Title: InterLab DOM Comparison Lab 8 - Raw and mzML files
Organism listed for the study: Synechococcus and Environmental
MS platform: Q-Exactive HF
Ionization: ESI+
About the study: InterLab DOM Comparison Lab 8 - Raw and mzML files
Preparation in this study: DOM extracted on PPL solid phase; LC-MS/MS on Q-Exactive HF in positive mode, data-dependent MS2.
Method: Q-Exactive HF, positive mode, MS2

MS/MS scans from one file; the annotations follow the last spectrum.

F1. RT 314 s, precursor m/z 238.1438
strong (>30%): 197.1173 [C11H17O3+ loss of C2H3N]
medium (5-30%): 238.1436 [precursor] 179.1066 [C11H15O2+ loss of C2H5NO] 197.0483 135.1170 [C10H15+] 212.0742 57.0707 [C4H9+] 220.1339 [C13H18NO2+ loss of H2O] 161.0960 [C11H13O+ loss of C2H7NO2] 107.0856 [C8H11+] 221.1173 [C13H17O3+ loss of NH3] 133.1010 [C10H13+] 139.9879
weak (<5%): 223.8239
F2. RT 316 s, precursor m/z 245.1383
strong (>30%): 245.1383 [precursor] 121.1014 [C9H13+]
medium (5-30%): 139.1117 [C9H15O+] 227.1277 [C12H19O4+ loss of H2O] 163.1117 [C11H15O+ loss of CH6O4] 135.1169 [C10H15+] 181.1222 [C11H17O2+ loss of CH2O2 + H2O] 111.1172 [C8H15+] 79.0549 [C6H7+] 93.0704 [C7H9+] 145.1012 [C11H13+] 81.0705 [C6H9+]
weak (<5%): 119.0858 [C9H11+] 185.1173 [C10H17O3+ loss of C2H4O2] 95.0860 [C7H11+] 69.0706 [C5H9+] 107.0860 [C8H11+] 139.0752 [C8H11O2+] 125.0598 [C7H9O2+] 67.0549 [C5H7+] 89.0238 [C3H5O3+] 191.1068 [C12H15O2+ loss of 3 H2O] 121.0650 [C8H9O+] 97.0652 [C6H9O+] 149.0961 [C10H13O+ loss of C2H8O4] 107.0496 [C7H7O+] 167.1066 [C10H15O2+ loss of C2H6O3] 209.1172
F3. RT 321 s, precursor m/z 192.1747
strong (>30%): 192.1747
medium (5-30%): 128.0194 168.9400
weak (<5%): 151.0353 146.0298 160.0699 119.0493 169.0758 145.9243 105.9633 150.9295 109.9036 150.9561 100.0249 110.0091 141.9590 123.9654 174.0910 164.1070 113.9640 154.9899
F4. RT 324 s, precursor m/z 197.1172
strong (>30%): 197.1173 [precursor] 179.1067 [C11H15O2+ loss of H2O] 135.1169 [C10H15+ loss of CH2O3]
medium (5-30%): 107.0859 [C8H11+ loss of C3H6O3] 137.0962 [C9H13O+ loss of C2H4O2] 161.0961 [C11H13O+ loss of 2 H2O] 133.1013 [C10H13+ loss of CH2O2 + H2O] 151.1119 [C10H15O+ loss of CH2O2] 93.0704 [C7H9+] 109.1015 [C8H13+ loss of C3H4O3]
weak (<5%): 95.0497 [C6H7O+] 119.0859 [C9H11+ loss of C2H6O3] 123.0806 [C8H11O+ loss of C3H6O2] 113.9640 105.0704 [C8H9+ loss of C3H8O3] 165.0912
F5. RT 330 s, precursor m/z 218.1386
strong (>30%): 151.0754 [C9H11O2+ loss of CH9NO2] 183.1016 [C10H15O3+ loss of H2O + NH3]
medium (5-30%): 201.1121 [C10H17O4+ loss of NH3] 123.0806 [C8H11O+ loss of C2H9NO3] 187.0965 [C9H15O4+ loss of CH5N] 169.0858 [C9H13O3+ loss of CH7NO] 141.0910 [C8H13O2+ loss of C2H7NO2]
weak (<5%): 105.0703 [C8H9+] 95.0861
F6. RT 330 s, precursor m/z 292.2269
strong (>30%): 292.2269 [precursor]
medium (5-30%): 274.2165 [C18H28NO+ loss of H2O]
weak (<5%): 274.1638 260.2006 [C17H26NO+ loss of CH4O] 125.8628 288.8576 63.9811 222.2304 59.9617 53.9081
F7. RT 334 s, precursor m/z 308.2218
strong (>30%): 308.2220 [precursor]
medium (5-30%): 290.2113 [C18H28NO2+ loss of H2O] 218.0655 218.0523 137.0597 [C8H9O2+]
weak (<5%): 123.9487 102.1200 285.8744 276.1943 72.0262 248.1276
F8. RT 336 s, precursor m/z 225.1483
strong (>30%): 207.1380 [C13H19O2+ loss of H2O] 160.9868 218.1619 189.1274 [C13H17O+ loss of 2 H2O] 225.1485 [precursor] 137.9711 101.9502 147.1169 [C11H15+ loss of C2H6O3] 99.0445 [C5H7O2+] 165.0912 [C10H13O2+ loss of C3H8O] 119.9605
medium (5-30%): 161.1324 [C12H17+ loss of CH2O2 + H2O] 178.9976 137.0597 [C8H9O2+ loss of C5H12O] 184.0030 119.0857 [C9H11+] 165.1274 [C11H17O+ loss of C2H4O2] 123.0805 [C8H11O+] 207.1014 107.0857 [C8H11+] 137.0961 [C9H13O+ loss of C4H8O2] 167.1066 [C10H15O2+ loss of C3H6O] 147.0803 [C10H11O+ loss of C3H10O2] 123.1170 [C9H15+] 121.1014 [C9H13+] 193.0861 179.1430 [C12H19O+ loss of CH2O2] 155.9814
F9. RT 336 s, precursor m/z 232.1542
strong (>30%): 129.0911 [C7H13O2+] 155.1066 [C9H15O2+ loss of C2H7NO2] 215.1277 [C11H19O4+ loss of NH3] 157.0859 [C8H13O3+ loss of C3H9NO]
medium (5-30%): 97.0652 [C6H9O+] 101.0965 [C6H13O+] 113.0964 [C7H13O+] 197.1172 [C11H17O3+ loss of H2O + NH3]
weak (<5%): 95.0860 [C7H11+] 69.0706 [C5H9+] 232.1544 [precursor]
F10. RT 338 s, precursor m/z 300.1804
strong (>30%): 265.1434 [C15H21O4+ loss of H2O + NH3] 283.1540 [C15H23O5+ loss of NH3] 223.1329 [C13H19O3+ loss of C2H7NO2] 247.1329 [C15H19O3+ loss of 2 H2O + NH3] 217.1127
medium (5-30%): 99.0445 [C5H7O2+] 205.1224 [C13H17O2+ loss of C2H9NO3] 137.0963 [C9H13O+] 167.1070 [C10H15O2+] 101.0602 [C5H9O2+] 300.1800 [precursor] 149.0963 [C10H13O+] 282.1706 [C15H24NO4+ loss of H2O] 165.0913 [C10H13O2+] 158.1179 [C8H16NO2+] 129.0548 [C6H9O3+]
weak (<5%): 277.0687 155.1065 [C9H15O2+] 229.1234 [C15H17O2+ loss of H9NO3] 187.1120 [C13H15O+] 93.0703 95.0861
F11. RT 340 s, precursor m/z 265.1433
strong (>30%): 265.1426 [precursor] 247.1328 [C15H19O3+ loss of H2O]
medium (5-30%): 220.9181 229.1226 [C15H17O2+ loss of 2 H2O] 205.1225 [C13H17O2+ loss of C2H4O2] 219.1382 [C14H19O2+ loss of CH2O2] 220.9456 201.1276 [C14H17O+ loss of CH2O2 + H2O] 220.9562 248.2008 109.0653 [C7H9O+] 164.0708 220.9336 107.0858 [C8H11+] 187.1120 [C13H15O+ loss of C2H6O3] 121.0652 [C8H9O+] 163.0759 [C10H11O2+] 135.0805 [C9H11O+] 145.1015 [C11H13+] 119.0860 [C9H11+] 177.1275 [C12H17O+ loss of C3H4O3] 209.0808 [C11H13O4+ loss of C4H8] 147.0806 [C10H11O+]
weak (<5%): 149.0968 [C10H13O+] 207.1009 191.0702 [C11H11O3+ loss of C4H10O] 109.0291 [C6H5O2+] 196.8553
F12. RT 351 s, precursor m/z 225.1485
strong (>30%): 139.1118 [C9H15O+ loss of C4H6O2] 167.1067 [C10H15O2+ loss of C3H6O] 225.1482 [precursor]
medium (5-30%): 121.1015 [C9H13+] 95.0860 [C7H11+] 160.9869 207.1380 [C13H19O2+ loss of H2O] 95.0497 [C6H7O+] 109.1016 [C8H13+] 83.0498 [C5H7O+] 149.0963 [C10H13O+ loss of C3H8O2] 111.0445 [C6H7O2+] 99.0444 [C5H7O2+] 165.1275 [C11H17O+ loss of C2H4O2] 101.9503 123.0807 [C8H11O+] 137.9711 81.0706 [C6H9+] 87.0447 [C4H7O2+] 119.9607 189.1275 [C13H17O+ loss of 2 H2O] 109.0651 [C7H9O+] 85.0290 [C4H5O2+] 107.0859 [C8H11+] 125.0964 [C8H13O+]
weak (<5%): 184.0032 151.0756 [C9H11O2+ loss of C4H10O] 178.9974
F13. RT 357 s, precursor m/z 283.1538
strong (>30%): 205.1224 [C13H17O2+ loss of C2H6O3] 283.1535 [precursor] 109.1015 [C8H13+] 237.1484 [C14H21O3+ loss of CH2O2] 265.1432 [C15H21O4+ loss of H2O]
medium (5-30%): 127.1119 [C8H15O+] 113.0349 247.1332 [C15H19O3+ loss of 2 H2O] 99.0445 [C5H7O2+] 137.0964 [C9H13O+] 219.1382 [C14H19O2+ loss of CH2O2 + H2O] 85.0652 [C5H9O+] 229.1236 [C15H17O2+ loss of 3 H2O] 259.9897 135.0807 [C9H11O+] 225.1014
weak (<5%): 166.0867 81.0703 [C6H9+] 253.0479 199.9169 102.9907 133.0864 [C6H13O3+] 165.9209 125.9976 173.1674 68.9753 52.9220
F14. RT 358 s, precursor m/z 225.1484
strong (>30%): 123.0806 [C8H11O+] 167.1066 [C10H15O2+ loss of C3H6O]
medium (5-30%): 149.0961 [C10H13O+ loss of C3H8O2] 147.1168 [C11H15+ loss of C2H6O3] 137.0961 [C9H13O+ loss of C4H8O2] 107.0859 [C8H11+] 189.1273 [C13H17O+ loss of 2 H2O] 125.0963 [C8H13O+] 99.0445 [C5H7O2+] 160.9870 121.1014 [C9H13+] 207.1378 [C13H19O2+ loss of H2O]
weak (<5%): 101.9503 165.1276 [C11H17O+ loss of C2H4O2] 225.1488 [precursor] 95.0860 [C7H11+] 71.0499 81.0705 137.9711 109.0651 139.1119
F15. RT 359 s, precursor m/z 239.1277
strong (>30%): 239.1277 [precursor] 125.0963 [C8H13O+] 221.1172 [C13H17O3+ loss of H2O] 179.1067 [C11H15O2+ loss of C2H4O2] 137.0962 [C9H13O+] 85.0290 [C4H5O2+] 163.0754 [C10H11O2+ loss of C3H8O2] 197.1173 [C11H17O3+ loss of C2H2O]
medium (5-30%): 95.0861 [C7H11+] 203.1064 [C13H15O2+ loss of 2 H2O] 161.0959 [C11H13O+ loss of C2H6O3] 113.0348 107.0860 [C8H11+] 139.0758 [C8H11O2+] 97.0653 [C6H9O+] 153.0911 [C9H13O2+ loss of C4H6O2] 155.1069 [C9H15O2+ loss of C4H4O2] 121.0650 [C8H9O+] 181.0862 [C10H13O3+ loss of C3H6O] 111.0445 [C6H7O2+] 113.0965 [C7H13O+] 109.0653 [C7H9O+] 89.0602 [C4H9O2+] 151.1119 [C10H15O+ loss of C3H4O3] 109.1015 [C8H13+] 133.1011 [C10H13+] 193.1225 [C12H17O2+ loss of CH2O2] 135.0806 [C9H11O+]
F16. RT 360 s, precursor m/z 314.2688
strong (>30%): 128.1435 [C8H18N+] 186.1489 [C10H20NO2+]
medium (5-30%): 314.2686 [precursor] 168.1383 [C10H18NO+]
weak (<5%): 69.0706 [C5H9+]
F17. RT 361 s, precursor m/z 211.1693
strong (>30%): 107.0859 [C8H11+] 175.1482 [C13H19+ loss of 2 H2O] 193.1587 [C13H21O+ loss of H2O] 146.9613 105.0703 [C8H9+] 128.9509 71.0499 [C4H7O+] 135.1169 [C10H15+ loss of C3H8O2]
medium (5-30%): 169.9773 211.1691 [precursor] 133.1013 [C10H13+ loss of C3H10O2] 119.0858 95.0861 [C7H11+] 151.1119 [C10H15O+ loss of C3H8O] 109.1015 [C8H13+] 125.0962 [C8H13O+ loss of C5H10O] 165.0912 81.0705 [C6H9+] 93.0704 [C7H9+] 87.0811 [C5H11O+] 123.1170 [C9H15+ loss of C4H8O2] 193.1224 153.1275 [C10H17O+ loss of C3H6O] 121.1014 [C9H13+ loss of C4H10O2] 137.0962 [C9H13O+ loss of C4H10O] 109.0650 [C7H9O+]
weak (<5%): 179.1066 119.9570
F18. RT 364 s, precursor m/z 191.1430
strong (>30%): 191.1430 [precursor] 135.0805 [C9H11O+ loss of C4H8] 109.1015 [C8H13+ loss of C5H6O] 109.0651 [C7H9O+ loss of C6H10] 173.1325 [C13H17+ loss of H2O]
medium (5-30%): 131.0856 [C10H11+ loss of C3H8O] 105.9633 133.1013 [C10H13+ loss of C3H6O] 149.0961 [C10H13O+ loss of C3H6] 71.0498 [C4H7O+] 123.0806 [C8H11O+ loss of C5H8] 107.0859 [C8H11+ loss of C5H8O] 95.0496 [C6H7O+ loss of C7H12] 121.1013 [C9H13+ loss of C4H6O] 105.0702 [C8H9+ loss of C5H10O] 147.1167 [C11H15+ loss of C2H4O]
weak (<5%): 95.0860 [C7H11+ loss of C6H8O] 149.9524 159.0804 145.1012 [C11H13+ loss of C2H6O] 167.9634 149.1325 [C11H17+ loss of C2H2O] 113.9639 119.0856 [C9H11+ loss of C4H8O] 85.0654 67.0548 81.0705 150.1037
F19. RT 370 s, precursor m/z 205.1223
strong (>30%): 187.1118 [C13H15O+ loss of H2O] 175.1118 [C12H15O+ loss of CH2O] 205.1227 [precursor] 157.1013 [C12H13+ loss of CH4O2]
medium (5-30%): 172.0885 [C12H12O+•] 113.9639 181.9511 163.9405 159.1171 [C12H15+ loss of CH2O2] 145.1015 [C11H13+ loss of C2H4O2] 169.1014 [C13H13+ loss of 2 H2O]
weak (<5%): 142.0779 131.9746 163.1120 [C11H15O+ loss of C2H2O] 128.9508 186.9566 146.9619 143.0858 154.9901
F20. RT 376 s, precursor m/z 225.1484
strong (>30%): 109.1015 [C8H13+]
medium (5-30%): 217.2718 207.1380 [C13H19O2+ loss of H2O] 160.9870 225.1485 [precursor] 161.1324 [C12H17+ loss of CH2O2 + H2O] 121.1013 [C9H13+] 101.9502 149.0961 [C10H13O+ loss of C3H8O2] 165.1274 [C11H17O+ loss of C2H4O2] 127.1117 [C8H15O+ loss of C5H6O2] 137.9708 189.1273 [C13H17O+ loss of 2 H2O] 99.0444 [C5H7O2+] 184.0027 107.0859 [C8H11+] 147.1167 [C11H15+ loss of C2H6O3] 119.9608 178.9980 69.0705 [C5H9+] 179.1429 [C12H19O+ loss of CH2O2] 119.0858 [C9H11+] 139.1118 [C9H15O+ loss of C4H6O2] 67.0549 [C5H7+] 165.0912 [C10H13O2+ loss of C3H8O] 71.0498 [C4H7O+] 197.1536 [C12H21O2+ loss of CO] 167.1068 [C10H15O2+ loss of C3H6O]

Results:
F1 (238.1438): The ion is C13H20NO3+.
F2 (245.1383): Likely formula C12H20O5 ([M+H]+, ion C12H21O5+).
Possible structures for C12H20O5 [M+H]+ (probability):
0.05 Pandangolide 1a, CC1CCCCCC(O)C(=O)C(O)CC(=O)O1
0.05 6-[5-(carboxymethyl)oxolan-2-yl]hexanoic acid, O=C(O)CCCCCC1CCC(CC(=O)O)O1
0.03 O=C(O)CCCCCCCC1OC(=O)CC1O
0.87 other
F3 (192.1747): Unassigned.
F4 (197.1172): [M+H]+ of Loliolide (C11H16O3); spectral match. CC1(C)CC(O)CC2(C)OC(=O)C=C12. Compound class: Organoheterocyclic compounds / Benzofurans.
F5 (218.1386): The ion is C10H20NO4+.
F6 (292.2269): The ion is C18H30NO2+.
Possible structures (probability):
0.12 CC12CCC3C(CCC4C(=O)NCCC43C)C1CCC2O as [M+H]+
0.05 CC12CCC3C(CCC4NC(=O)CCC43C)C1CCC2O as [M+H]+
0.04 CC12CCC3C(CCC45CC34CCC5=O)C1CCC2O as [M+NH4]+
0.79 other
F7 (308.2218): The ion is C18H30NO3+.
Possible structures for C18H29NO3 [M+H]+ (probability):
0.20 O=C(O)CC1(CN2CC3(CCCCC3)CC2=O)CCCCC1
0.80 other
F8 (225.1483): The ion is C13H21O3+.
F9 (232.1542): The ion is C11H22NO4+.
F10 (300.1804): The ion is C15H26NO5+.
F11 (265.1433): The ion is C15H21O4+.
F12 (225.1485): The ion is C13H21O3+.
F13 (283.1538): Likely formula C15H22O5 ([M+H]+, ion C15H23O5+).
Possible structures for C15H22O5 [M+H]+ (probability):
0.06 artemisinin, CC1CCC2C(C)C(=O)OC3OC4(C)CCC1C32OO4
0.05 CCC1C(=O)OC2OC3(C)CCC4CCCC1C42OO3
0.04 CC1CCC2C(C)(C=O)OC3OC4(C)CCC1C32OO4
0.85 other
F14 (225.1484): The ion is C13H21O3+.
F15 (239.1277): Likely formula C13H18O4 ([M+H]+, ion C13H19O4+).
F16 (314.2688): The ion is C18H36NO3+.
F17 (211.1693): The ion is C13H23O2+.
F18 (191.1430): The ion is C13H19O+.
Possible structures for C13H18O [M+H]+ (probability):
0.23 4-(2,6,6-trimethylcyclohex-2-en-1-ylidene)but-3-en-2-one, CC(=O)C=C=C1C(C)=CCCC1(C)C
0.08 4-(6,6-dimethyl-2-bicyclo[3.1.1]hept-2-enyl)but-3-en-2-one, CC(=O)C=CC1=CCC2CC1C2(C)C
0.69 other
F19 (205.1223): The ion is C13H17O2+.
F20 (225.1484): The ion is C13H21O3+.
